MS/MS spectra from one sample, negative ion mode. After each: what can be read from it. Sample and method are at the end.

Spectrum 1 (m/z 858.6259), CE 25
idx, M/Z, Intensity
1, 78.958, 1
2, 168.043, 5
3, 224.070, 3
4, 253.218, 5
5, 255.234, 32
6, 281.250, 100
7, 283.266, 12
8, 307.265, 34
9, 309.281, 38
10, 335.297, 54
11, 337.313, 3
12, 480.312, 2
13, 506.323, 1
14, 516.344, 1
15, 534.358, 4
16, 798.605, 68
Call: [M+HCOO]- of PC 38:2, C46H88NO8P (rule-based lipid annotation). Retention time: 11.9 min.
Peak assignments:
168.043 C4H11NO4P-
253.218 C16H29O2-
255.234 C16H31O2-
281.250 C18H33O2-
283.266 C18H35O2-
307.265 C20H35O2-
309.281 C20H37O2-
335.297 C22H39O2-
798.605 C45H85NO8P- loss of C2H4O2

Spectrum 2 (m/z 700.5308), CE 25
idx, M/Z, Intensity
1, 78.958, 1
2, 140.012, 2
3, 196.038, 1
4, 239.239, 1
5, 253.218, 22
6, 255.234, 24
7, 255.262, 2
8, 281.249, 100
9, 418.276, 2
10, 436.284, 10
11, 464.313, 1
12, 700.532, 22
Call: Likely formula C39H76NO7P ([M-H]-, ion C39H75NO7P-). Confidence 0.99. Retention time: 12.0 min.
Peak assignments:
253.218 C16H29O2-
255.234 C16H31O2-
281.249 C18H33O2-
436.284 C21H43NO6P-
700.532 C39H75NO7P- precursor

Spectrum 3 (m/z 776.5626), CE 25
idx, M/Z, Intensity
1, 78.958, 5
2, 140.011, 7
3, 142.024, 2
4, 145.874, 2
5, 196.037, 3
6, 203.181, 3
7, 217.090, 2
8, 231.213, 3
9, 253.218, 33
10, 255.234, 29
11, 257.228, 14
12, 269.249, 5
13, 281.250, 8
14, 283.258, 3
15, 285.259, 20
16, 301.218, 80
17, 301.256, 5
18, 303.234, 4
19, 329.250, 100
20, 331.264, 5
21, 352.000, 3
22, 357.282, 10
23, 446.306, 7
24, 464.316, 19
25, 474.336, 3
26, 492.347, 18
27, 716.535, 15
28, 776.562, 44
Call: Likely formula C45H80NO7P ([M-H]-, ion C45H79NO7P-). Confidence 0.97. Retention time: 11.8 min.
Peak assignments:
140.011 C2H7NO4P-
253.218 C16H29O2-
255.234 C16H31O2-
257.228 C19H29-
269.249 C17H33O2-
281.250 C18H33O2-
285.259 C21H33-
301.218 C20H29O2-
303.234 C20H31O2-
329.250 C22H33O2-
357.282 C24H37O2-
446.306 C23H45NO5P-
464.316 C23H47NO6P-
492.347 C25H51NO6P-
776.562 C45H79NO7P- precursor

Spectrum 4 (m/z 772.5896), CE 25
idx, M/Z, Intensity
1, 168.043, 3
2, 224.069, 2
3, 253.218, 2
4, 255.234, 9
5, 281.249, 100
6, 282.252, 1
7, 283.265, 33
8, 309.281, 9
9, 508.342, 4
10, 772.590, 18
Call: Likely formula C43H84NO8P ([M-H]-, ion C43H83NO8P-). Confidence 0.99. Retention time: 11.9 min.
Chance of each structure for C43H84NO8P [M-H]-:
PE-NMe2(18:1(11Z)/18:0), CCCCCCC=CCCCCCCCCCC(=O)OCC(COP(=O)(O)OCCN(C)C)OC(=O)CCCCCCCCCCCCCCCCC: 0.07
CCCCCCCCC=CCCCCCCCC(=O)OC(COC(=O)CCCCCCCCCCCCCCCCC)COP(=O)([O-])OC[N+](C)(C)C: 0.04
something else: 0.89
Peak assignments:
255.234 C16H31O2-
281.249 C18H33O2-
283.265 C18H35O2-
309.281 C20H37O2-
508.342 C25H51NO7P-
772.590 C43H83NO8P- precursor

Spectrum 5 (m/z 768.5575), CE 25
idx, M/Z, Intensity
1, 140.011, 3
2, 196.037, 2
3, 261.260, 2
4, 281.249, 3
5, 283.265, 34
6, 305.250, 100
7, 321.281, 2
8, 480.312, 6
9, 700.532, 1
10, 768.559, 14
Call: Lipid: PE 18:0_20:3 (C43H80NO8P, [M-H]-). Retention time: 11.9 min.
Peak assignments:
283.265 C18H35O2-
305.250 C20H33O2-
768.559 C43H79NO8P- precursor

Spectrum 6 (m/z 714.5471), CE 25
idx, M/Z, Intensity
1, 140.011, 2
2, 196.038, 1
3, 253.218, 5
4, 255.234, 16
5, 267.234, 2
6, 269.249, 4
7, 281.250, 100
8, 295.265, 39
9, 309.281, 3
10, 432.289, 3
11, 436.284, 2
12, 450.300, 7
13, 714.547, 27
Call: The ion is C40H77NO7P-. Likely class: Glycerophospholipids. Confidence 1.00. Retention time: 11.9 min.
Peak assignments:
253.218 C16H29O2-
255.234 C16H31O2-
281.250 C18H33O2-
295.265 C19H35O2-
450.300 C22H45NO6P-
714.547 C40H77NO7P- precursor

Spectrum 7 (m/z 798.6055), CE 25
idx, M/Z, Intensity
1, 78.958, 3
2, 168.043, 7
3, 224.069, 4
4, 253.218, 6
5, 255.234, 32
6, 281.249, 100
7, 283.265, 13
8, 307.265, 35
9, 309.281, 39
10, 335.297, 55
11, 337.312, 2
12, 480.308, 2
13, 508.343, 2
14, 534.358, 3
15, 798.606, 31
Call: Likely formula C45H86NO8P ([M-H]-, ion C45H85NO8P-). Likely class: Glycerophospholipids. Confidence 0.97. Retention time: 11.9 min.
Peak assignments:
168.043 C4H11NO4P-
253.218 C16H29O2-
255.234 C16H31O2-
281.249 C18H33O2-
283.265 C18H35O2-
307.265 C20H35O2-
309.281 C20H37O2-
335.297 C22H39O2-
798.606 C45H85NO8P- precursor

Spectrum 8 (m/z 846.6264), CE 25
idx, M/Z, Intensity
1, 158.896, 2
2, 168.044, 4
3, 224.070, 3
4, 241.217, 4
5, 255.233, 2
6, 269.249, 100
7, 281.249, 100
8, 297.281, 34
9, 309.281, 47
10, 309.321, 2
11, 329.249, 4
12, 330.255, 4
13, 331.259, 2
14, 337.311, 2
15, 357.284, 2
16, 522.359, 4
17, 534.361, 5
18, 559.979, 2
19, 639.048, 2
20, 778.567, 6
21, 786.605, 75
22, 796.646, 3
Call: [M+HCOO]- of PC 37:1, C45H88NO8P (rule-based lipid annotation). Retention time: 11.9 min.
Peak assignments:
241.217 C15H29O2-
269.249 C17H33O2-
281.249 C18H33O2-
297.281 C19H37O2-
309.281 C20H37O2-
522.359 C26H53NO7P-
786.605 C44H85NO8P- loss of C2H4O2

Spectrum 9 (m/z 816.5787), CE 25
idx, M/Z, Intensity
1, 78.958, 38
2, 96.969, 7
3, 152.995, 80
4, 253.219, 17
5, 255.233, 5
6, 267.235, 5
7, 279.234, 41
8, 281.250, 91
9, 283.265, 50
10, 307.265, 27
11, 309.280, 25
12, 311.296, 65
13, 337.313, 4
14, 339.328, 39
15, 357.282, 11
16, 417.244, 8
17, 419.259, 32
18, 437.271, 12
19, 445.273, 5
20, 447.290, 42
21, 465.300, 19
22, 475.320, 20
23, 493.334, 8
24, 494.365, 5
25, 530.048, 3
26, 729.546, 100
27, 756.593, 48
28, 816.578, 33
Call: Level 3: PS 38:1 | C44H84NO10P | [M-H]-. Retention time: 11.9 min.
Peak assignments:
96.969 H2O4P-
152.995 C3H6O5P-
253.219 C16H29O2-
279.234 C18H31O2-
281.250 C18H33O2-
283.265 C18H35O2-
307.265 C20H35O2-
309.280 C20H37O2-
311.296 C20H39O2-
339.328 C22H43O2-
357.282 C24H37O2-
417.244 C28H33O3-
419.259 C21H40O6P-
437.271 C28H37O4-
445.273 C23H42O6P-
447.290 C23H44O6P-
465.300 C23H46O7P-
475.320 C25H48O6P-
729.546 C41H78O8P- loss of C3H5NO2
816.578 C44H83NO10P- precursor

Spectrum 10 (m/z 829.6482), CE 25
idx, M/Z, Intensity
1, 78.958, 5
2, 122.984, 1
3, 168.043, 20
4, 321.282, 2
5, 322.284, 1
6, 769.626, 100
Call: sphingomyelin; SM 40:2;O2; C45H89N2O6P; [M+HCOO]-. Retention time: 11.9 min.
Peak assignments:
168.043 C4H11NO4P-
769.626 C44H86N2O6P- loss of C2H4O2

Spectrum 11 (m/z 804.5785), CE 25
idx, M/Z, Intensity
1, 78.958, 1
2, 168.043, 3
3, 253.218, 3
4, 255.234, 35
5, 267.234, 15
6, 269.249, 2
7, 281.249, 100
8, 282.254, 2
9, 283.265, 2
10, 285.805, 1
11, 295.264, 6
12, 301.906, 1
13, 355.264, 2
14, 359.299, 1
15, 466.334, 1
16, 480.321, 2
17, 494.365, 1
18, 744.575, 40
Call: Lipid PC 34:1 (C42H82NO8P, [M+HCOO]-); chains and positions are not fixed. Confidence 0.97. Retention time: 12.0 min.
Peak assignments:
255.234 C16H31O2-
267.234 C17H31O2-
281.249 C18H33O2-

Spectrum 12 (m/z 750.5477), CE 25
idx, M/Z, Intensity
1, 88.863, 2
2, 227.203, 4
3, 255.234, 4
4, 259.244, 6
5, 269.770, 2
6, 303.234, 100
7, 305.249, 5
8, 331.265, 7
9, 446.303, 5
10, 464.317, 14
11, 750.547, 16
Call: Likely formula C43H78NO7P ([M-H]-, ion C43H77NO7P-). Likely class: Glycerophospholipids. Confidence 0.97. Retention time: 11.9 min.
Peak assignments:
255.234 C16H31O2-
259.244 C19H31-
303.234 C20H31O2-
305.249 C20H33O2-
331.265 C22H35O2-
464.317 C23H47NO6P-
750.547 C43H77NO7P- precursor

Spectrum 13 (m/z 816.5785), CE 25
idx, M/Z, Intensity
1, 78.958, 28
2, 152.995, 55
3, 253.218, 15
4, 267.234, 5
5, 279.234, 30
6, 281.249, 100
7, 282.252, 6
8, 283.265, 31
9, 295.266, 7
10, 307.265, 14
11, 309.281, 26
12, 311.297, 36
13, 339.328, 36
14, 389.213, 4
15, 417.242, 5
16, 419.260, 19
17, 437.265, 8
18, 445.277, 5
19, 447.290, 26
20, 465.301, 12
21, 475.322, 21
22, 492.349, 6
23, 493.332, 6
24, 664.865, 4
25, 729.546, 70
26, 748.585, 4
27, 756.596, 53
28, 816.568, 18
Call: PS 38:1, C44H84NO10P, [M-H]-; phosphatidylserine by its class-specific fragments. Retention time: 12.0 min.
Peak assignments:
152.995 C3H6O5P-
253.218 C16H29O2-
267.234 C17H31O2-
279.234 C18H31O2-
281.249 C18H33O2-
283.265 C18H35O2-
295.266 C19H35O2-
307.265 C20H35O2-
309.281 C20H37O2-
311.297 C20H39O2-
339.328 C22H43O2-
389.213 C26H29O3-
417.242 C21H38O6P-
419.260 C28H35O3-
445.277 C30H37O3-
447.290 C23H44O6P-
465.301 C23H46O7P-
475.322 C25H48O6P-
493.332 C25H50O7P-
729.546 C41H78O8P- loss of C3H5NO2

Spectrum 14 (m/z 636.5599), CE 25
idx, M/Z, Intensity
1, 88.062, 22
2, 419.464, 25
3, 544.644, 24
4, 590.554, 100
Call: The ion is C39H74NO5-. Confidence 0.98. Retention time: 12.0 min.
Peak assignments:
419.464 C30H59-
590.554 C38H72NO3- loss of CH2O2

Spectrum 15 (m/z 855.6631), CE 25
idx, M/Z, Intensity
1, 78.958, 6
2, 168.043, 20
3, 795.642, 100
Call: Likely formula C47H91N2O6P ([M+HCOO]-, ion C48H92N2O8P-). Likely class: Sphingolipids. Confidence 0.99. Retention time: 11.9 min.
Peak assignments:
168.043 C4H11NO4P-
795.642 C46H88N2O6P- loss of C2H4O2

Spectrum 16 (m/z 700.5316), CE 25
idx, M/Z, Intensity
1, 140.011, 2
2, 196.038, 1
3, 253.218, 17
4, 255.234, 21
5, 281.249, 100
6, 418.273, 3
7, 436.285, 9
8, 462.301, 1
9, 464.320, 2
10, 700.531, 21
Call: Likely formula C39H76NO7P ([M-H]-, ion C39H75NO7P-). Likely class: Glycerophospholipids. Confidence 0.99. Retention time: 11.9 min.
Peak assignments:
253.218 C16H29O2-
255.234 C16H31O2-
281.249 C18H33O2-
436.285 C21H43NO6P-
700.531 C39H75NO7P- precursor

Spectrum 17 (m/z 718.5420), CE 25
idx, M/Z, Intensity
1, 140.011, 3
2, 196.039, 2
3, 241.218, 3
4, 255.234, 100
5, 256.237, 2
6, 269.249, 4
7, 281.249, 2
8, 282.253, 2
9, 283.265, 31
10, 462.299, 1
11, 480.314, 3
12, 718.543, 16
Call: PE 16:0_18:0, C39H78NO8P, [M-H]-; phosphatidylethanolamine by its class-specific fragments. Retention time: 11.9 min.
Peak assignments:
255.234 C16H31O2-
269.249 C17H33O2-
283.265 C18H35O2-
718.543 C39H77NO8P- precursor

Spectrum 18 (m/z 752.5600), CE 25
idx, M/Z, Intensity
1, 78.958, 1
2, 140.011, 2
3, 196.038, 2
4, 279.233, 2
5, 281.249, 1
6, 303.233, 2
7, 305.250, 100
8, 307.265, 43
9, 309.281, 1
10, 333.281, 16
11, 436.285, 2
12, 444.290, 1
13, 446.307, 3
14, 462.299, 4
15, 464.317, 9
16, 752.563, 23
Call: The ion is C43H79NO7P-. Confidence 0.99. Retention time: 11.9 min.
Peak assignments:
305.250 C20H33O2-
307.265 C20H35O2-
333.281 C22H37O2-
462.299 C23H45NO6P-
464.317 C23H47NO6P-
752.563 C43H79NO7P- precursor

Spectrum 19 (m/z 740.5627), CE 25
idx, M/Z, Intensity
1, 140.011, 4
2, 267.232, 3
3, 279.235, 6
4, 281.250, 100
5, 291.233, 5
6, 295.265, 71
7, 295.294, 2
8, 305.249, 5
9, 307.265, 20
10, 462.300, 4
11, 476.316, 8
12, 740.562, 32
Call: Likely formula C42H80NO7P ([M-H]-, ion C42H79NO7P-). Confidence 0.99. Retention time: 12.0 min.
Peak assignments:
281.250 C18H33O2-
295.265 C19H35O2-
305.249 C20H33O2-
307.265 C20H35O2-
462.300 C23H45NO6P-
476.316 C24H47NO6P-
740.562 C42H79NO7P- precursor

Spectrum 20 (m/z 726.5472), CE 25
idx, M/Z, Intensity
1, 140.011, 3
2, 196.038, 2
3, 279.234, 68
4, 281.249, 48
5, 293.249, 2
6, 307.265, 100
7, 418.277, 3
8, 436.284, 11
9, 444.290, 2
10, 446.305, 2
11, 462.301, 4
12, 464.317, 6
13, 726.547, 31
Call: The ion is C41H77NO7P-. Likely class: Glycerophospholipids. Confidence 0.99. Retention time: 11.9 min.
Peak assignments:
279.234 C18H31O2-
281.249 C18H33O2-
307.265 C20H35O2-
436.284 C21H43NO6P-
464.317 C23H47NO6P-
726.547 C41H77NO7P- precursor

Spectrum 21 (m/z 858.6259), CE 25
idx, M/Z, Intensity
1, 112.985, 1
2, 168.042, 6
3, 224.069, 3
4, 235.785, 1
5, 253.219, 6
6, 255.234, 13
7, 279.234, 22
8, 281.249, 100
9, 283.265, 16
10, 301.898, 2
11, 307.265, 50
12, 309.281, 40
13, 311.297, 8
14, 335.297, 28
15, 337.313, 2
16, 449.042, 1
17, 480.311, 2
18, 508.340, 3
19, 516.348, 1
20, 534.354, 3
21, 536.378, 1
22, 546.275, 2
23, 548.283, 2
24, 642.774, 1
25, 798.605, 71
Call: Fragments are those of a phosphatidylcholine. Mass fits PC 38:2, C46H88NO8P, as [M+HCOO]-. Retention time: 12.0 min.
Peak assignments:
253.219 C16H29O2-
255.234 C16H31O2-
279.234 C18H31O2-
281.249 C18H33O2-
283.265 C18H35O2-
307.265 C20H35O2-
309.281 C20H37O2-
311.297 C20H39O2-
335.297 C22H39O2-
798.605 C45H85NO8P- loss of C2H4O2

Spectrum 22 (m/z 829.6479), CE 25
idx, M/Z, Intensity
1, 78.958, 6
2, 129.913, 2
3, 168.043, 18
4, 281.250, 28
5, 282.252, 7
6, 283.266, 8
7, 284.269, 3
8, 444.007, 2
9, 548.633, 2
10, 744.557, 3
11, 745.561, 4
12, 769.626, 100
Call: Lipid: SM 40:2;O2 (C45H89N2O6P, [M+HCOO]-). Sum composition; the individual chains are not resolved. Retention time: 12.0 min.
Peak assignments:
78.958 O3P-
168.043 C4H11NO4P-
281.250 C18H33O2-
283.266 C18H35O2-
769.626 C44H86N2O6P- loss of C2H4O2

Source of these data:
Organism: Homo sapiens
Mass spectrometer: ABI Sciex 6600 TripleTOF
Preparation in this study: Cells washed with PBS, extracted with cold methanol/acetonitrile (1:1), dried, redissolved in acetonitrile/water; HILIC (BEH Amide) with ammonium acetate/hydroxide and acetonitrile gradient; AB Sciex 6600 TripleTOF, positive and negative modes.
Strain: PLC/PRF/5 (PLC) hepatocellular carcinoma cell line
Genotype: wild type
Material: Cultured cells
This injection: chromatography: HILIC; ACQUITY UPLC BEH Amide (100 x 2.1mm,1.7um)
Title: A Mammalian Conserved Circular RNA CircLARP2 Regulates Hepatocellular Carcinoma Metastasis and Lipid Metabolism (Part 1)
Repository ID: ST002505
